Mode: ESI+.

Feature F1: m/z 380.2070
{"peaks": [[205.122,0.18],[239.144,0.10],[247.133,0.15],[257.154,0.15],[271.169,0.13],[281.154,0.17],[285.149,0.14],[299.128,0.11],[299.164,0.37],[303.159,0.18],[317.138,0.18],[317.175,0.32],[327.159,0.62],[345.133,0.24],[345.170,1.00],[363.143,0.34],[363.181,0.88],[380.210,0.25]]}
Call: C20H30NO6+; most likely C20H26O6 as [M+NH4]+. No structure assigned. Estimated probability 0.97. tR 6.4 min.

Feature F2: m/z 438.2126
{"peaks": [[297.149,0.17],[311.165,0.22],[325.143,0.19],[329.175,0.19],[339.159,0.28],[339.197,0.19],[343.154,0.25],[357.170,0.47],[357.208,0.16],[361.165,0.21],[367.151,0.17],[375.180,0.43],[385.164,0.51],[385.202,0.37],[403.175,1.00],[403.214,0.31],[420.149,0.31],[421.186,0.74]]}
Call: C22H32NO8+; most likely C22H28O8 as [M+NH4]+. No structure assigned. Estimated probability 0.97. tR 6.4 min.

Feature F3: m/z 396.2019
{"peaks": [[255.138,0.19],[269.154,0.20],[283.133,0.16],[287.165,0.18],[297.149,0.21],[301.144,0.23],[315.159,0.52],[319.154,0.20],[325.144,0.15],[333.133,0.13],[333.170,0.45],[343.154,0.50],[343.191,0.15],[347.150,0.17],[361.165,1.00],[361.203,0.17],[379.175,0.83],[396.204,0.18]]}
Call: C20H30NO7+; most likely C20H26O7 as [M+NH4]+. No structure assigned. Estimated probability 0.98. tR 6.4 min.

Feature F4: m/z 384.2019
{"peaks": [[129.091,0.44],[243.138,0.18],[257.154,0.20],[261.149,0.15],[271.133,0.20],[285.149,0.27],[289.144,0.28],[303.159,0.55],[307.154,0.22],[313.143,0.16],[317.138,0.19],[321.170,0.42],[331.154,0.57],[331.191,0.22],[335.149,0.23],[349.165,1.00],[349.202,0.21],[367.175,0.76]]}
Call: C19H30NO7+; most likely C19H26O7 as [M+NH4]+. No structure assigned. Estimated probability 0.95. tR 6.4 min.

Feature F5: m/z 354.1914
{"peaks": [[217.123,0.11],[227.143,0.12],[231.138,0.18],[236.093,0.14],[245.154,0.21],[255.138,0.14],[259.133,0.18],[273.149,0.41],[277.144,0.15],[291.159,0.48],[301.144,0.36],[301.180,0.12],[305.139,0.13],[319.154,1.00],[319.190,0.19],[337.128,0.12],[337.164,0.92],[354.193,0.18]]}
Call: C18H28NO6+; most likely C18H24O6 as [M+NH4]+. No structure assigned. Estimated probability 0.98. tR 6.5 min.

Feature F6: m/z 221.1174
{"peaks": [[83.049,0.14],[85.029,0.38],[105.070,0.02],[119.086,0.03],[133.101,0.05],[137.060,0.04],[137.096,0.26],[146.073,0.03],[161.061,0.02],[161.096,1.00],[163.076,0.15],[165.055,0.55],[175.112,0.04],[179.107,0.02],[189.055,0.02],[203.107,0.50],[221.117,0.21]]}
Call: Composition C13H17O3+; not identified further. Estimated probability 1.00. tR 6.5 min.

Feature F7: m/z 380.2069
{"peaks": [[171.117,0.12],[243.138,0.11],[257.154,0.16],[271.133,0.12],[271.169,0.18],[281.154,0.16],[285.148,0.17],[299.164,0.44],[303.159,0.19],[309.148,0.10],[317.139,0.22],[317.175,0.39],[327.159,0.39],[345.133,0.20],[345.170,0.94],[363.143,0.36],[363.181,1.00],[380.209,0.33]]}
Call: C20H30NO6+; most likely C20H26O6 as [M+NH4]+. No structure assigned. Estimated probability 0.98. tR 6.5 min.

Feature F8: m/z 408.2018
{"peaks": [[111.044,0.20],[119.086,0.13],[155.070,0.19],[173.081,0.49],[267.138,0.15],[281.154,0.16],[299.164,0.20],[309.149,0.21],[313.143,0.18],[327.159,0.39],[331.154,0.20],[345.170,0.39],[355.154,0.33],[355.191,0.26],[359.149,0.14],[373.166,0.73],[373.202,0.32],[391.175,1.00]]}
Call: Tentative composition C21H30NO7+. Estimated probability 0.89. tR 6.5 min.

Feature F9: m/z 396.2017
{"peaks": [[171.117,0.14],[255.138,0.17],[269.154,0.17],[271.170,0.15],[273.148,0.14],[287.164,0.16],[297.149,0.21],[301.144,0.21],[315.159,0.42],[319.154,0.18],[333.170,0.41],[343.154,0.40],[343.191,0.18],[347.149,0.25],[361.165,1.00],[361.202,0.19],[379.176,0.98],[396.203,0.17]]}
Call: C20H30NO7+; most likely C20H26O7 as [M+NH4]+. No structure assigned. Estimated probability 0.97. tR 6.5 min.

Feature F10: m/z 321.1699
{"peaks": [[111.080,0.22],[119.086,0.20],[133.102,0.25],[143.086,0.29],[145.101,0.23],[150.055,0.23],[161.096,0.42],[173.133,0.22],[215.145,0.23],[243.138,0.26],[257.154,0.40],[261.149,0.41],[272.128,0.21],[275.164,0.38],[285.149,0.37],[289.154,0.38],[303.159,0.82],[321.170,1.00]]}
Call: Composition C18H25O5+; not identified further. Estimated probability 1.00. tR 6.5 min.

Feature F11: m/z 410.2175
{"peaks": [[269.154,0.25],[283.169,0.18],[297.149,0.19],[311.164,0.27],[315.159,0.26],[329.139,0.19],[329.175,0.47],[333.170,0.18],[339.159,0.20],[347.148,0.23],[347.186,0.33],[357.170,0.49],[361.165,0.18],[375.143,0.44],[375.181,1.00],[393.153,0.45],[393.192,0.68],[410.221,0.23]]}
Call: C21H32NO7+; most likely C21H28O7 as [M+NH4]+. No structure assigned. Estimated probability 0.97. tR 6.5 min.

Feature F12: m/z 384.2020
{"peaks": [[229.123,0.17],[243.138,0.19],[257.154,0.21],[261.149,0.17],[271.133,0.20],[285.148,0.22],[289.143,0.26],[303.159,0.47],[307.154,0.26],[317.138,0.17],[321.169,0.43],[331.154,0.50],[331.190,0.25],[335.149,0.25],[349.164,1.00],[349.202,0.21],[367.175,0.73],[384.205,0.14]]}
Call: C19H30NO7+; most likely C19H26O7 as [M+NH4]+. No structure assigned. Estimated probability 0.97. tR 6.6 min.

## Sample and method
Source given for the study: Ocean Environmental Samples
MS platform: Q Exactive
Run details: method: Q Exactive
Study: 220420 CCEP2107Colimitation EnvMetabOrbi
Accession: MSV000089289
